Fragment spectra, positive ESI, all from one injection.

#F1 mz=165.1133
strong (>30%): 83.0609 [C4H7N2+ (loss of C4H6N2)] 124.0869 [C6H10N3+ (loss of C2H3N)] 148.0867 [C8H10N3+ (loss of NH3)]
medium (5-30%): 59.0611 [C2H7N2+] 107.0494 107.0607 [C6H7N2+ (loss of C2H6N2)] 125.0710 125.0824 [C5H9N4+ (loss of C3H4)] 125.0906 165.1133 [precursor]
Annotation: Ion formula C8H13N4+; adduct and structure open. Retention time: 492 s.

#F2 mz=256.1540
strong (>30%): 105.0338 [C7H5O+] 163.0752 [C10H11O2+ (loss of C3H11NO2)]
medium (5-30%): 59.0499 [C3H7O+] 164.0785
weak (<5%): 54.8999 89.9592 91.8882 99.9675 178.9511 182.2085
Annotation: C13H22NO4+; most likely C13H18O4 as [M+NH4]+. No structure assigned. Class: Benzene and substituted derivatives. Retention time: 229 s.
Structure candidates for C13H18O4 [M+NH4]+, most likely first: 1-(2-hydroxypropoxy)propan-2-yl benzoate, CC(O)COCC(C)OC(=O)c1ccccc1, p=13%; 1-(1-hydroxypropan-2-yloxy)propan-2-yl benzoate, CC(CO)OCC(C)OC(=O)c1ccccc1, p=10%; 2-(2-hydroxypropoxy)propyl benzoate, CC(O)COC(C)COC(=O)c1ccccc1, p=4%; 2-(1-hydroxypropan-2-yloxy)propyl benzoate, CC(CO)OC(C)COC(=O)c1ccccc1, p=3%; other, p=70%

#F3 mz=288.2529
strong (>30%): 88.0762 [C4H10NO+] 106.0865 [C4H12NO2+]
medium (5-30%): 70.0658 [C4H8N+] 91.8877 227.2001 [C14H27O2+ (loss of C2H7NO)] 229.2107
weak (<5%): 101.8649 155.0327 187.9290 276.8794
Annotation: [M+H]+ of C16H33NO3: Lauryl diethanolamide, CCCCCCCCCCCC(=O)N(CCO)CCO, or an isomer much like it. Class: Fatty Acyls. Retention time: 287 s.
Structure candidates for C16H33NO3 [M+H]+, most likely first: Lauryl diethanolamide, CCCCCCCCCCCC(=O)N(CCO)CCO, p=15%; other, p=85%

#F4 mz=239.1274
strong (>30%): 59.0499 [C3H7O+] 105.0338 [C7H5O+] 163.0751 [C10H11O2+ (loss of C3H8O2)]
medium (5-30%): 106.0371 164.0785
weak (<5%): 57.0342 [C3H5O+] 60.0532 123.0442
Annotation: C13H19O4+; most likely C13H18O4 as [M+H]+. No structure assigned. Class: Benzene and substituted derivatives. Retention time: 234 s.
Structure candidates for C13H18O4 [M+H]+, most likely first: 1-(1-hydroxypropan-2-yloxy)propan-2-yl benzoate, CC(CO)OCC(C)OC(=O)c1ccccc1, p=5%; 3-(3-hydroxypropoxy)propyl benzoate, O=C(OCCCOCCCO)c1ccccc1, p=4%; 1-(2-hydroxypropoxy)propan-2-yl benzoate, CC(O)COCC(C)OC(=O)c1ccccc1, p=3%; other, p=88%

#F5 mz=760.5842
strong (>30%): 184.0733 [C5H15NO4P+]
medium (5-30%): 86.0969 [C5H12N+] 91.8877 125.0000 [C2H6O4P+] 150.1890 258.2501 430.7832 604.4520 658.0940 700.3643
Annotation: phosphatidylcholine; PC 34:1; C42H82NO8P; [M+H]+. Sum composition; the individual chains are not resolved. Retention time: 381 s.

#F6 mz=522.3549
strong (>30%): 184.0732 [C5H15NO4P+]
medium (5-30%): 86.0969 [C5H12N+] 124.9997 [C2H6O4P+]
weak (<5%): 60.0815 [C3H10N+] 77.0150 91.8889 104.1074 185.0766 193.8635 465.9004
Annotation: LPC 18:1, C26H52NO7P, [M+H]+; lysophosphatidylcholine by its class-specific fragments. Retention time: 319 s.

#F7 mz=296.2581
strong (>30%): 57.0707 [C4H9+] 67.0549 [C5H7+] 69.0705 [C5H9+] 81.0705 [C6H9+] 93.0703 [C7H9+] 95.0860 [C7H11+] 107.0858 [C8H11+] 109.1014 [C8H13+] 135.1169 [C10H15+] 279.2318 [C18H31O2+ (loss of NH3)]
Annotation: Ion formula C18H34NO2+; adduct and structure open. Retention time: 324 s.

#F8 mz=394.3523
strong (>30%): 57.0706 [C4H9+] 71.0861 [C5H11+] 89.0602
medium (5-30%): 69.0705 [C5H9+] 85.1017 [C6H13+] 90.0636 133.0858 195.1227 [C8H19O5+]
weak (<5%): 72.0894 151.0966
Annotation: C21H48NO5+; most likely C21H44O5 as [M+NH4]+. No structure assigned. Class: Organooxygen compounds. Retention time: 365 s.
Structure candidates for C21H44O5 [M+NH4]+, most likely first: 2-[2-[2-(2-tridecoxyethoxy)ethoxy]ethoxy]ethanol, CCCCCCCCCCCCCOCCOCCOCCOCCO, p=30%; 2-[2-[2-[2-(11-methyldodecoxy)ethoxy]ethoxy]ethoxy]ethanol, CC(C)CCCCCCCCCCOCCOCCOCCOCCO, p=5%; other, p=65%

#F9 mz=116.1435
strong (>30%): 74.0970 [C4H12N+ (loss of C3H6)] 116.1435 [precursor]
medium (5-30%): 58.0658 [C3H8N+ (loss of C4H10)] 59.0737 70.0658 72.0814 [C4H10N+ (loss of C3H8)] 75.1004 100.1125 [C6H14N+ (loss of CH4)]
weak (<5%): 54.9746 59.0611
Annotation: Ion formula C7H18N+; adduct and structure open. Class: Organonitrogen compounds. Retention time: 493 s.
Structure candidates for C7H17N [M+H]+, most likely first: Tuaminoheptane, CCCCCC(C)N, p=6%; CCCN(CC)CC, p=4%; other, p=90%

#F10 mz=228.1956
strong (>30%): 67.0549 [C5H7+] 81.0704 [C6H9+] 83.0861 [C6H11+] 95.0859 [C7H11+] 109.1014 [C8H13+] 133.1011 [C10H13+ (loss of C3H13NO2)] 175.1480 [C13H19+ (loss of 2 H2O + NH3)]
medium (5-30%): 69.0705 [C5H9+] 97.1014 [C7H13+] 119.0857 [C9H11+]
Annotation: Ion formula C13H26NO2+; adduct and structure open. Class: Fatty Acyls. Retention time: 251 s.

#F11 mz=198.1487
strong (>30%): 86.0605 [C4H8NO+] 198.1487 [precursor]
medium (5-30%): 74.0970 [C4H12N+] 81.0704 [C6H9+] 85.0652 [C5H9O+] 91.8877 95.0859 [C7H11+] 98.0603 [C5H8NO+] 128.9508 147.1169
Annotation: Ion formula C11H20NO2+; adduct and structure open. Retention time: 211 s.
Structure candidates for C11H19NO2 [M+H]+, most likely first: N-(2-methylprop-2-enoyl)heptanamide, C=C(C)C(=O)NC(=O)CCCCCC, p=11%; 2-methyl-N-(6-oxoheptyl)prop-2-enamide, C=C(C)C(=O)NCCCCCC(C)=O, p=6%; other, p=83%

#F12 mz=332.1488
strong (>30%): 149.0596 [C9H9O2+ (piece *CCOC(=O)c1ccccc1)]
medium (5-30%): 105.0338 [C7H5O+ benzoyl] 150.0629
Annotation: Diethylene glycol dibenzoate, O=C(OCCOCCOC(=O)c1ccccc1)c1ccccc1; C18H18O5, [M+NH4]+. No standard was run. Class: Benzene and substituted derivatives. Retention time: 302 s.
Structure candidates for C18H18O5 [M+NH4]+, most likely first: Diethylene glycol dibenzoate, O=C(OCCOCCOC(=O)c1ccccc1)c1ccccc1, p=97%; other, p=3%

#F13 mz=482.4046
strong (>30%): 57.0706 [C4H9+] 71.0862 [C5H11+] 89.0602
medium (5-30%): 69.0705 [C5H9+] 85.1017 [C6H13+] 133.0860
weak (<5%): 73.0655 87.0445 [C4H7O2+] 90.0633 91.8875
Annotation: C25H56NO7+; most likely C25H52O7 as [M+NH4]+. No structure assigned. Class: Organooxygen compounds. Retention time: 362 s.
Structure candidates for C25H52O7 [M+NH4]+, most likely first: CCCCCCCCCCCCCOCCOCCOCCOCCOCCOCCO, p=30%; CC(C)CCCCCCCCCCOCCOCCOCCOCCOCCOCCO, p=11%; other, p=59%

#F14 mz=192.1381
strong (>30%): 110.0089 119.0493 [C8H7O+ (loss of C4H11N)] 192.1379 [precursor]
medium (5-30%): 82.0144 120.0527 128.0193
weak (<5%): 72.0450 96.0634 111.0096 175.1483
Annotation: Ion formula C12H18NO+; adduct and structure open. Class: Benzene and substituted derivatives. Retention time: 238 s.

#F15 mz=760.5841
strong (>30%): 86.0969 [C5H12N+] 184.0731 [C5H15NO4P+]
medium (5-30%): 60.0815 [C3H10N+] 124.9998 [C2H6O4P+] 271.2618 285.9881 447.1581 495.1910
weak (<5%): 265.7590 328.1671 [C16H27NO4P+]
Annotation: Lipid: PC 34:1 (C42H82NO8P, [M+H]+). Retention time: 402 s.

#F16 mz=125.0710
strong (>30%): 84.0449 [C4H6NO+ (loss of C2H3N)] 125.0710 [precursor]
weak (<5%): 58.9650 82.0596 83.0608 [C4H7N2+ (loss of C2H2O)] 85.0483 88.9835 107.0605
Annotation: Ion formula C6H9N2O+; adduct and structure open. Retention time: 453 s.

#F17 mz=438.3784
strong (>30%): 57.0706 [C4H9+] 71.0862 [C5H11+] 85.1017 [C6H13+] 89.0602 133.0859
medium (5-30%): 69.0706 [C5H9+] 90.0635 239.1487 [C10H23O6+]
weak (<5%): 73.0654 91.8866
Annotation: C23H52NO6+; most likely C23H48O6 as [M+NH4]+. No structure assigned. Class: Organooxygen compounds. Retention time: 364 s.
Structure candidates for C23H48O6 [M+NH4]+, most likely first: 2-[2-[2-[2-(2-tridecoxyethoxy)ethoxy]ethoxy]ethoxy]ethanol, CCCCCCCCCCCCCOCCOCCOCCOCCOCCO, p=28%; other, p=72%

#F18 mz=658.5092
strong (>30%): 57.0706 [C4H9+] 89.0602 [C4H9O2+]
medium (5-30%): 71.0861 [C5H11+] 85.1017 [C6H13+] 91.8888 133.0857 [C6H13O3+] 366.3817 529.7586 589.6857 593.1436
Annotation: C33H72NO11+; most likely C33H68O11 as [M+NH4]+. No structure assigned. Class: Organooxygen compounds. Retention time: 369 s.
Structure candidates for C33H68O11 [M+NH4]+, most likely first: C13-Alcohol-10-ethoxylate, CCCCCCCCCCCCCOCCOCCOCCOCCOCCOCCOCCOCCOCCOCCO, p=52%; CC(C)CCCCCCCCCCOCCOCCOCCOCCOCCOCCOCCOCCOCCOCCO, p=5%; other, p=43%

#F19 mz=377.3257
strong (>30%): 89.0601 133.0859
medium (5-30%): 57.0706 [C4H9+] 71.0862 [C5H11+] 85.1015 [C6H13+] 107.0709 [C4H11O3+] 151.0965 [C6H15O4+] 195.1228 [C8H19O5+] 234.1087 256.0752
Annotation: C21H45O5+; most likely C21H44O5 as [M+H]+. No structure assigned. Class: Organooxygen compounds. Retention time: 378 s.
Structure candidates for C21H44O5 [M+H]+, most likely first: 2-[2-[2-(2-tridecoxyethoxy)ethoxy]ethoxy]ethanol, CCCCCCCCCCCCCOCCOCCOCCOCCO, p=46%; 2-[2-[2-[2-(11-methyldodecoxy)ethoxy]ethoxy]ethoxy]ethanol, CC(C)CCCCCCCCCCOCCOCCOCCOCCO, p=3%; other, p=51%

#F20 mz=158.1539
strong (>30%): 102.0917 [C5H12NO+ (loss of C4H8)] 158.1539 [precursor]
medium (5-30%): 57.0706 [C4H9+] 72.0814 [C4H10N+ (loss of C5H10O)]
weak (<5%): 98.0969 [C6H12N+ (loss of C3H8O)] 103.0950 113.9638 116.1070 [C6H14NO+ (loss of C3H6)]
Annotation: C9H20NO+; most likely C9H19NO as [M+H]+. No structure assigned. Retention time: 246 s.

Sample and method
Source: Homo sapiens
MS platform: Q Exactive
Study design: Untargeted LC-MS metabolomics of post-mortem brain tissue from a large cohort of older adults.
Material: brain tissue
Data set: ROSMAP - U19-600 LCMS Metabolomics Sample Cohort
Tags: brain
